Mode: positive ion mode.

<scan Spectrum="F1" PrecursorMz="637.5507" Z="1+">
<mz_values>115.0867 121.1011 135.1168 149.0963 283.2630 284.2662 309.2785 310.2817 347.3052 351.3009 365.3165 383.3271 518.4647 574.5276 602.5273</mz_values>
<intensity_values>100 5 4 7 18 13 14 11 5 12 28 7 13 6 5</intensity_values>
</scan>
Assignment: The ion is C38H73N2O5+. Another ion of the same compound would help confirm this. RT 7.3 min.
Peak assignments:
- 115.0867: C5H11N2O+
- 121.1011: C9H13+
- 135.1168: C10H15+
- 149.0963: C10H13O+
- 283.2630: C18H35O2+
- 309.2785: C20H37O2+
- 347.3052: C22H39N2O+
- 351.3009: C21H39N2O2+
- 365.3165: C22H41N2O2+
- 383.3271: C22H43N2O3+

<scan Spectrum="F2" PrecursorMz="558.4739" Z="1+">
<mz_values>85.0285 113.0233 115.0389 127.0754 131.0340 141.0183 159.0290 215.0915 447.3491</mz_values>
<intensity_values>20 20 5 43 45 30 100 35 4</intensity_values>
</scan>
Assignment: Likely formula C32H60O6 ([M+NH4]+, ion C32H64NO6+). RT 7.4 min.
Peak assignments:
- 85.0285: C4H5O2+
- 113.0233: C5H5O3+
- 115.0389: C5H7O3+
- 127.0754: C7H11O2+
- 131.0340: C5H7O4+
- 141.0183: C6H5O4+
- 159.0290: C6H7O5+
- 215.0915: C10H15O5+

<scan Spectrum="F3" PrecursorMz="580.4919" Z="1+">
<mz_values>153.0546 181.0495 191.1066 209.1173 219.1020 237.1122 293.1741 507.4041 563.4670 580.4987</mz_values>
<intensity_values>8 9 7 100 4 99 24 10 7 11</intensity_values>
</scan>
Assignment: Likely formula C35H62O5 ([M+NH4]+, ion C35H66NO5+). RT 7.5 min.
Peak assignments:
- 153.0546: C8H9O3+
- 181.0495: C9H9O4+
- 191.1066: C12H15O2+
- 209.1173: C12H17O3+
- 219.1020: C13H15O3+
- 237.1122: C13H17O4+
- 293.1741: C17H25O4+
- 507.4041: C31H55O5+ (C4H11N lost)
- 563.4670: C35H63O5+ (NH3 lost)
- 580.4987: C35H66NO5+ precursor

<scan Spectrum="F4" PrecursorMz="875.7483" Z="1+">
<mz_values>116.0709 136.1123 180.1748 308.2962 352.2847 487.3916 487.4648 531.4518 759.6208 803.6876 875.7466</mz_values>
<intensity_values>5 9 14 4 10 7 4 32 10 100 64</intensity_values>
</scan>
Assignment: Not annotated. RT 7.4 min.

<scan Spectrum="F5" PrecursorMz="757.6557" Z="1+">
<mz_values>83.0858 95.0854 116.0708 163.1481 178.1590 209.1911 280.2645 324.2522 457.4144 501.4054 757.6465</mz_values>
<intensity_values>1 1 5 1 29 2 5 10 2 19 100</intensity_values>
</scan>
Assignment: No confident match or formula. RT 7.5 min.

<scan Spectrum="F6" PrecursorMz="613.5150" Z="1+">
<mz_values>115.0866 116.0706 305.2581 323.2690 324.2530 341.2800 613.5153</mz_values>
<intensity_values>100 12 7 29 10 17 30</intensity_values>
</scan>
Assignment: Likely formula C35H68N2O6 ([M+H]+, ion C35H69N2O6+). Class: Carboxylic acids and derivatives. RT 7.4 min.
Peak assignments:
- 115.0866: C5H11N2O+
- 116.0706: C5H10NO2+
- 305.2581: C19H33N2O+
- 323.2690: C19H35N2O2+
- 324.2530: C19H34NO3+
- 341.2800: C19H37N2O3+
- 613.5153: C35H69N2O6+ precursor
Chance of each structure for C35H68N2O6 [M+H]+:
- CCCCCCCCCCCCCC(O)CC(=O)OC(CCCCCCCCCCC)CC(=O)NC(CCCN)C(=O)O (in silico) 0.20
- not listed 0.80

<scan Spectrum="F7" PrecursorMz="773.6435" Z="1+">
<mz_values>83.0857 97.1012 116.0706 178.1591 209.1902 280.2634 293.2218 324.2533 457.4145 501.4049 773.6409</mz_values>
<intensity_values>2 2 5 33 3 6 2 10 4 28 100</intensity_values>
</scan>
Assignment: Not annotated. RT 7.5 min.

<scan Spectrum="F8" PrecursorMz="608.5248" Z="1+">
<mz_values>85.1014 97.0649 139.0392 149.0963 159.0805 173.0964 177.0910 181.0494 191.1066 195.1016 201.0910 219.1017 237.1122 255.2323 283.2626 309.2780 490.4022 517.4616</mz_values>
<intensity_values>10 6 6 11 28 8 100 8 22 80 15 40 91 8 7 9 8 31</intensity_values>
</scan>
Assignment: Likely formula C37H66O5 ([M+NH4]+, ion C37H70NO5+). RT 7.4 min.
Peak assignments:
- 85.1014: C6H13+
- 97.0649: C6H9O+
- 139.0392: C7H7O3+
- 149.0963: C10H13O+
- 159.0805: C11H11O+
- 173.0964: C12H13O+
- 177.0910: C11H13O2+
- 181.0494: C9H9O4+
- 191.1066: C12H15O2+
- 195.1016: C11H15O3+
- 201.0910: C13H13O2+
- 219.1017: C13H15O3+
- 237.1122: C13H17O4+
- 255.2323: C16H31O2+
- 283.2626: C18H35O2+
- 309.2780: C20H37O2+
- 517.4616: C34H61O3+ (C3H9NO2 lost)

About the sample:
Source: Amycolatopsis
MS platform: Q-Exactive
Study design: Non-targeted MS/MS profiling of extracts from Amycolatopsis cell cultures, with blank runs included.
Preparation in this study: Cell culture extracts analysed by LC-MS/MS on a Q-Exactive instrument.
This injection: method: Q-Exactive LC-MS/MS; material: cell culture extract
Data set: Amycolatopsis Extracts
Keywords: Amycolatopsis, LC-MS/MS, extracts
